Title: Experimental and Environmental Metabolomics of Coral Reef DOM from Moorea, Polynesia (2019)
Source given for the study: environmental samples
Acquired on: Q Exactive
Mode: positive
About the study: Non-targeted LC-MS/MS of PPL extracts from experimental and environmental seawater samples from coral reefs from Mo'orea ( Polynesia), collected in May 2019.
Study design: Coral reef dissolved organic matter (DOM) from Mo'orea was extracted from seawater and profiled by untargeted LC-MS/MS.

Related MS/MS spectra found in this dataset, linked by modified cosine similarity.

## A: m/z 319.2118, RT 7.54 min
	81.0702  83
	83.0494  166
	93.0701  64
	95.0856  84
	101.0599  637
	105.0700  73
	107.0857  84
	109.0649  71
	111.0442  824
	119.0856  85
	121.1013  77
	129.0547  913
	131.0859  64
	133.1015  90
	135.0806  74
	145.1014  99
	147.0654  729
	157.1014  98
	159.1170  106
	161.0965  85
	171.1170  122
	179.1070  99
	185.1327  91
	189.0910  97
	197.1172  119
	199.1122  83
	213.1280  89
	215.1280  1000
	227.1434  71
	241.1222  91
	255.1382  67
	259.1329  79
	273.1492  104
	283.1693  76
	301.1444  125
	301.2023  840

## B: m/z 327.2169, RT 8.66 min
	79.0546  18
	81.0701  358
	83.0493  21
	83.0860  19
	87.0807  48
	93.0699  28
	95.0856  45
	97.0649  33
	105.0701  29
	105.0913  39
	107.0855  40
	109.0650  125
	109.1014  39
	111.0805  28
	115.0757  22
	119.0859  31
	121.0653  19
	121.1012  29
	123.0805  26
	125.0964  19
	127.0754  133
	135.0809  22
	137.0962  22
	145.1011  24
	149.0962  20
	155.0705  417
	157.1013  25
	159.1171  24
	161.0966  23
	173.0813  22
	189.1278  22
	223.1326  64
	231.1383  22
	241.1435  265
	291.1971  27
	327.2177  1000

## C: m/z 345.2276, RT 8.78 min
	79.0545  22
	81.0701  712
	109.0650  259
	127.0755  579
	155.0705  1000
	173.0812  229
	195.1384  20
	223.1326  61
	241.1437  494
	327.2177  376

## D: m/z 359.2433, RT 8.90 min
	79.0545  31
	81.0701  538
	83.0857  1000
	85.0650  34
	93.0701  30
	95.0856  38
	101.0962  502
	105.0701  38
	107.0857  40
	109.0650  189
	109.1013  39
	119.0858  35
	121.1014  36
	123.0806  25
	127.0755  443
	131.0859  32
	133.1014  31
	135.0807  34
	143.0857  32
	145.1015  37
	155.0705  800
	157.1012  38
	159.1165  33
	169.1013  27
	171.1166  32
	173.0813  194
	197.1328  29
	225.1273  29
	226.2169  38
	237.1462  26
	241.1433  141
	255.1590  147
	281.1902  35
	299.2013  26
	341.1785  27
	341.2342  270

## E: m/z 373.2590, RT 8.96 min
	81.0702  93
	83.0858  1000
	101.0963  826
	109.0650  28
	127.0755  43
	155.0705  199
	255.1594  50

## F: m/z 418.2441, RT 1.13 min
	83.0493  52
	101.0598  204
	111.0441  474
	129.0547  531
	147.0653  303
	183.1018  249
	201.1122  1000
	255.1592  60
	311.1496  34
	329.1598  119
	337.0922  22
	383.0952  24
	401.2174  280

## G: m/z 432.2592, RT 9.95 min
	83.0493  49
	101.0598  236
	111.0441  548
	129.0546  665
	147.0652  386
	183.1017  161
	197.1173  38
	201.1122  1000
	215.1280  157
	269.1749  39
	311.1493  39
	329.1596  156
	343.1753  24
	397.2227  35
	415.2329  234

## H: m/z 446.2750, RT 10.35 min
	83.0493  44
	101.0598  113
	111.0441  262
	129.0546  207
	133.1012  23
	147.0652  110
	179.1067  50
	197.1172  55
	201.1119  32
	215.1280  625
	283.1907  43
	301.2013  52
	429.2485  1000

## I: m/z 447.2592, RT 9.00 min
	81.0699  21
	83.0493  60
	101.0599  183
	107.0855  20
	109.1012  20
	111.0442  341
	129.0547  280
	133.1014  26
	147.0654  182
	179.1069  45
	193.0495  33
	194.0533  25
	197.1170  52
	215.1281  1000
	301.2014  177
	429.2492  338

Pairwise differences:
G vs F: delta m/z 14.0152, +CH2
H vs G: delta m/z 14.0157, +CH2
I vs H: delta m/z 0.9842, +O -HN
I vs A: delta m/z 128.0474, +C6H8O3
C vs A: delta m/z 26.0158, +C2H2
C vs B: delta m/z 18.0107, +H2O
D vs C: delta m/z 14.0157, +CH2
E vs D: delta m/z 14.0157, +CH2

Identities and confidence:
F: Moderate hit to (AA-BD)2 cylic, O=C1CCCCC(=O)OCCCCOC(=O)CCCCC(=O)OCCCCO1; C20H32O8 as [M+NH4]+. The formula is firmer than the structure.
G: Main product ions: 201.1122 C10H17O4+, 147.0652 C6H11O4+, 129.0546 C6H9O3+, 111.0441 C6H7O2+. Ion C21H38NO8+, likely [M+NH4]+ of C21H34O8; structure open. Estimated probability 0.99.
H: The ion is C22H40NO8+.
I: Ion C22H39O9+, likely [M+H]+ of C22H38O9; structure open. Likely class: Carboxylic acids and derivatives.
A: Main product ions: 301.2023 C16H29O5+, 215.1280 C11H19O4+, 147.0654 C6H11O4+, 129.0547 C6H9O3+, 111.0442 C6H7O2+, 101.0599 C5H9O2+. Ion C16H31O6+, likely [M+H]+ of C16H30O6; structure open. Likely class: Fatty Acyls. Estimated probability 0.96.
C: Ion C18H33O6+, likely [M+H]+ of C18H32O6; structure open.
B: Peaks explained: 241.1435 C13H21O4+, 155.0705 C8H11O3+, 81.0701 C6H9+. Tentative composition C18H31O5+. Estimated probability 0.84.
D: Ion C19H35O6+, likely [M+H]+ of C19H34O6; structure open.
E: Ion C20H37O6+, likely [M+H]+ of C20H36O6; structure open.
